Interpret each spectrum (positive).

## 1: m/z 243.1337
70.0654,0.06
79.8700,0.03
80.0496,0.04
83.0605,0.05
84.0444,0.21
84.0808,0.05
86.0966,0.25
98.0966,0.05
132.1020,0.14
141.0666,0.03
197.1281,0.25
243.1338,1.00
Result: Ion formula C11H19N2O4+; adduct and structure open. Class: Carboxylic acids and derivatives. It comes off at 0.6 min.
Assigned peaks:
  m/z 243.1338 precursor
  m/z 197.1281 C10H17N2O2+ (loss of CH2O2)
  m/z 141.0666 C6H9N2O2+
  m/z 132.1020 C6H14NO2+
  m/z 98.0966 C6H12N+
  m/z 86.0966 C5H12N+
  m/z 84.0808 C5H10N+
  m/z 84.0444 C4H6NO+
  m/z 83.0605 C4H7N2+
  m/z 80.0496 C5H6N+
  m/z 70.0654 C4H8N+

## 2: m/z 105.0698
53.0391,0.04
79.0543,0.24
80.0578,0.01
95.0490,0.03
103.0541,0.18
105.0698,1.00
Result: Ion formula C8H9+; adduct and structure open. It comes off at 0.6 min.
Assigned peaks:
  m/z 105.0698 precursor
  m/z 79.0543 C6H7+ (loss of C2H2)
  m/z 53.0391 C4H5+ (loss of C4H4)

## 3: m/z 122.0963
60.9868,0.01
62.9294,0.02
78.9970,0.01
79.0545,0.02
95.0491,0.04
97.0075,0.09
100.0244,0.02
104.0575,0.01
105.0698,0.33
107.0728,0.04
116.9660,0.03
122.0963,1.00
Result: Ion formula C8H12N+; adduct and structure open. Class: Benzene and substituted derivatives. It comes off at 0.6 min.
Assigned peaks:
  m/z 122.0963 precursor
  m/z 105.0698 C8H9+ (loss of NH3)
  m/z 79.0545 C6H7+ (loss of C2H5N)

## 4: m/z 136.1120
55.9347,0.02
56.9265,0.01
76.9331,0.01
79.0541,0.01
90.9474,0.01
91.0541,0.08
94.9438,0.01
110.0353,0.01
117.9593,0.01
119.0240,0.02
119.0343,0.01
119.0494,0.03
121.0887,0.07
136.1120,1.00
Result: Ion formula C9H14N+; adduct and structure open. It comes off at 0.7 min.
Assigned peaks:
  m/z 136.1120 precursor
  m/z 121.0887 C8H11N+•
  m/z 91.0541 C7H7+ (loss of C2H7N)
  m/z 79.0541 C6H7+ (loss of C3H7N)

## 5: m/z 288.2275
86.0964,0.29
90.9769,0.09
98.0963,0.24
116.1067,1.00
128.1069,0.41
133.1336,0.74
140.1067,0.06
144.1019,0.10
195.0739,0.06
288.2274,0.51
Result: Likely formula C14H29N3O3 ([M+H]+, ion C14H30N3O3+). Class: Carboxylic acids and derivatives. It comes off at 0.7 min.
Assigned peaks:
  m/z 288.2274 precursor
  m/z 144.1019 C7H14NO2+
  m/z 140.1067 C8H14NO+
  m/z 133.1336 C6H17N2O+
  m/z 128.1069 C7H14NO+
  m/z 116.1067 C6H14NO+
  m/z 98.0963 C6H12N+
  m/z 86.0964 C5H12N+

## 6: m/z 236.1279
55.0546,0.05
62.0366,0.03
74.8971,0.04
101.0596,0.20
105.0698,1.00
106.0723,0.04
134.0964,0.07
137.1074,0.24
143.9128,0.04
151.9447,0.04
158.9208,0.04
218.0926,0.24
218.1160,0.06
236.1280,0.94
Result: Ion formula C13H18NO3+; adduct and structure open. It comes off at 0.8 min.
Assigned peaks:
  m/z 236.1280 precursor
  m/z 218.0926 C13H14O3+•
  m/z 134.0964 C9H12N+
  m/z 105.0698 C8H9+
  m/z 101.0596 C5H9O2+
  m/z 55.0546 C4H7+

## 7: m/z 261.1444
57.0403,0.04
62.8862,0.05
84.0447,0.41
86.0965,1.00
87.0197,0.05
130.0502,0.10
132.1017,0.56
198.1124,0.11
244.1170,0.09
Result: [M+H]+ of gamma-Glutamylleucine (C11H20N2O5); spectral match. CC(C)CC(N=C(O)CCC(N)C(=O)O)C(=O)O No standard was run, so an isomer is possible. Class: Organic acids and derivatives > Carboxylic acids and derivatives. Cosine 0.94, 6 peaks. It comes off at 1.0 min.
Assigned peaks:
  m/z 244.1170 C11H18NO5+ (loss of NH3)
  m/z 198.1124 C10H16NO3+ (loss of CH5NO2)
  m/z 132.1017 C6H14NO2+
  m/z 130.0502 C5H8NO3+
  m/z 86.0965 C5H12N+
  m/z 84.0447 C4H6NO+

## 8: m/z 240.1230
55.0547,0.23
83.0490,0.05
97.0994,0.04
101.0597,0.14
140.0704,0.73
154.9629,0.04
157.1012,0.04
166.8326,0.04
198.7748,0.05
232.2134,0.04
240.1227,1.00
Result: Ion formula C12H18NO4+; adduct and structure open. It comes off at 1.0 min.
Assigned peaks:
  m/z 240.1227 precursor
  m/z 140.0704 C7H10NO2+
  m/z 101.0597 C5H9O2+
  m/z 83.0490 C5H7O+
  m/z 55.0547 C4H7+
Candidates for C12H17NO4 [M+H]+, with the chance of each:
  CCc1c(O)c(=O)ccn1CCCCC(=O)O (in silico): 0.17
  none of these: 0.83

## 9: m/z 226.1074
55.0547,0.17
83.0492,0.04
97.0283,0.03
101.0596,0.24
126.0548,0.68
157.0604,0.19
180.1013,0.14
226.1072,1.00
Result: Tentative composition C11H16NO4+. It comes off at 1.2 min.
Assigned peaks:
  m/z 226.1072 precursor
  m/z 180.1013 C10H14NO2+ (loss of CH2O2)
  m/z 126.0548 C6H8NO2+
  m/z 101.0596 C5H9O2+
  m/z 97.0283 C5H5O2+
  m/z 83.0492 C5H7O+
  m/z 55.0547 C4H7+
Candidates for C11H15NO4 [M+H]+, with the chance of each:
  5-(3-hydroxy-2-methyl-4-oxo-1-pyridinyl)pentanoic acid, Cc1c(O)c(=O)ccn1CCCCC(=O)O: 0.35
  none of these: 0.65

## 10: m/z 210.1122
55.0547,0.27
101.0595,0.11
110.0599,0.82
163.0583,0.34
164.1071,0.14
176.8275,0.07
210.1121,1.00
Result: Ion formula C11H16NO3+; adduct and structure open. It comes off at 1.7 min.
Assigned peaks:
  m/z 210.1121 precursor
  m/z 164.1071 C10H14NO+ (loss of CH2O2)
  m/z 110.0599 C6H8NO+
  m/z 101.0595 C5H9O2+
  m/z 55.0547 C4H7+

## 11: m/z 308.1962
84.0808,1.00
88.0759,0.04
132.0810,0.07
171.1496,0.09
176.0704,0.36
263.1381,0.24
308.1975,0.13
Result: Ion formula C16H26N3O3+; adduct and structure open. It comes off at 2.1 min.
Assigned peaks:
  m/z 308.1975 precursor
  m/z 263.1381 C14H19N2O3+ (loss of C2H7N)
  m/z 176.0704 C10H10NO2+
  m/z 171.1496 C9H19N2O+
  m/z 132.0810 C9H10N+
  m/z 88.0759 C4H10NO+
  m/z 84.0808 C5H10N+

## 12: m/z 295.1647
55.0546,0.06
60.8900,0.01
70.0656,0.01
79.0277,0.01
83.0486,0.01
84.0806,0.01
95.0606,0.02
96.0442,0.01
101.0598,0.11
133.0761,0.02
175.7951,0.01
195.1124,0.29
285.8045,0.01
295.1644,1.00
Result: Ion formula C15H23N2O4+; adduct and structure open. It comes off at 2.1 min.
Assigned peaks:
  m/z 295.1644 precursor
  m/z 195.1124 C10H15N2O2+
  m/z 133.0761 C8H9N2+
  m/z 101.0598 C5H9O2+
  m/z 96.0442 C5H6NO+
  m/z 95.0606 C5H7N2+
  m/z 84.0806 C5H10N+
  m/z 83.0486 C5H7O+
  m/z 55.0546 C4H7+

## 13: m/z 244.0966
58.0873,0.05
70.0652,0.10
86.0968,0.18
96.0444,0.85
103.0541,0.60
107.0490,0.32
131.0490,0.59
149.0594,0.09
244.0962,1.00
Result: Ion formula C14H14NO3+; adduct and structure open. Class: Phenylpropanoic acids. It comes off at 2.2 min.
Assigned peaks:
  m/z 244.0962 precursor
  m/z 149.0594 C9H9O2+ (loss of C5H5NO)
  m/z 131.0490 C9H7O+
  m/z 107.0490 C7H7O+
  m/z 103.0541 C8H7+
  m/z 96.0444 C5H6NO+
  m/z 70.0652 C4H8N+
Candidates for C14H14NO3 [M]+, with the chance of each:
  2-(3-hydroxypyridin-1-ium-1-yl)-3-phenylpropanoate, O=C(O)C(Cc1ccccc1)[n+]1cccc(O)c1: 0.30
  none of these: 0.70

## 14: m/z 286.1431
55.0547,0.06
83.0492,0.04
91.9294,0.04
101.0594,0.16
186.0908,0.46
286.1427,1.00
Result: Ion formula C17H20NO3+; adduct and structure open. It comes off at 2.2 min.
Assigned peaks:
  m/z 286.1427 precursor
  m/z 186.0908 C12H12NO+
  m/z 101.0594 C5H9O2+
  m/z 83.0492 C5H7O+
  m/z 55.0547 C4H7+

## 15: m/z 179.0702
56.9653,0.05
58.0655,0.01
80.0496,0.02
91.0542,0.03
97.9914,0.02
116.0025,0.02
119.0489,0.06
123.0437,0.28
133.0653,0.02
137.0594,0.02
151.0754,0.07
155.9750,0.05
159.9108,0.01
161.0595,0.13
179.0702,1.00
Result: Likely formula C10H10O3 ([M+H]+, ion C10H11O3+). It comes off at 2.2 min.
Assigned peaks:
  m/z 179.0702 precursor
  m/z 161.0595 C10H9O2+ (loss of H2O)
  m/z 151.0754 C9H11O2+ (loss of CO)
  m/z 137.0594 C8H9O2+ (loss of C2H2O)
  m/z 133.0653 C9H9O+ (loss of CH2O2)
  m/z 123.0437 C7H7O2+ (loss of C3H4O)
  m/z 119.0489 C8H7O+ (loss of C2H4O2)
  m/z 91.0542 C7H7+ (loss of C3H4O3)
Candidates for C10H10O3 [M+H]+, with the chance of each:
  5,6-dihydroxy-2-methyl-2,3-dihydroinden-1-one, CC1Cc2cc(O)c(O)cc2C1=O: 0.18
  3-(3,4-dihydroxyphenyl)-2-methylprop-2-enal, CC(C=O)=Cc1ccc(O)c(O)c1: 0.04
  6,7-dihydroxy-3,4-dihydro-2H-naphthalen-1-one, O=C1CCCc2cc(O)c(O)cc21: 0.03
  none of these: 0.75

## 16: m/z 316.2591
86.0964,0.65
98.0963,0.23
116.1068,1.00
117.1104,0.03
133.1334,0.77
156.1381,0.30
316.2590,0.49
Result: Formula only (level 4): C16H33N3O3, [M+H]+. It comes off at 2.3 min.
Assigned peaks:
  m/z 316.2590 precursor
  m/z 156.1381 C9H18NO+
  m/z 133.1334 C6H17N2O+
  m/z 116.1068 C6H14NO+
  m/z 98.0963 C6H12N+
  m/z 86.0964 C5H12N+

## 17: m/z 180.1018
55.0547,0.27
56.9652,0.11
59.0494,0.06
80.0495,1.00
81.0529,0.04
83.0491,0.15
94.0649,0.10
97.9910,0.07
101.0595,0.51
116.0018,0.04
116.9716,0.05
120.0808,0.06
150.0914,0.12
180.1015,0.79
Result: Ion formula C10H14NO2+; adduct and structure open. It comes off at 2.4 min.
Assigned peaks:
  m/z 180.1015 precursor
  m/z 150.0914 C9H12NO+ (loss of CH2O)
  m/z 120.0808 C8H10N+ (loss of C2H4O2)
  m/z 101.0595 C5H9O2+ (loss of C5H5N)
  m/z 94.0649 C6H8N+ (loss of C4H6O2)
  m/z 83.0491 C5H7O+ (loss of C5H7NO)
  m/z 80.0495 C5H6N+
  m/z 59.0494 C3H7O+
  m/z 55.0547 C4H7+
Candidates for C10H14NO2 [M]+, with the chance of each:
  carboxybutylpyridinium, O=C(O)CCCC[n+]1ccccc1: 0.29
  none of these: 0.71

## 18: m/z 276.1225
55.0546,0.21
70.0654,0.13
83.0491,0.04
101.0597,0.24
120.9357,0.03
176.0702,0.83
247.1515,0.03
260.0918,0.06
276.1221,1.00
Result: Ion formula C15H18NO4+; adduct and structure open. It comes off at 2.4 min.
Assigned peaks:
  m/z 276.1221 precursor
  m/z 260.0918 C14H14NO4+ (loss of CH4)
  m/z 176.0702 C10H10NO2+
  m/z 101.0597 C5H9O2+
  m/z 83.0491 C5H7O+
  m/z 70.0654 C4H8N+
  m/z 55.0546 C4H7+

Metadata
Sample origin: Rattus
Acquired on: Q Exactive
Preparation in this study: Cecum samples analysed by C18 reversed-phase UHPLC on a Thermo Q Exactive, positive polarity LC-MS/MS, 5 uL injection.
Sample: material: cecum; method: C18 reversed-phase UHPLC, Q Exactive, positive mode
Project: SEED - Rat Cecum
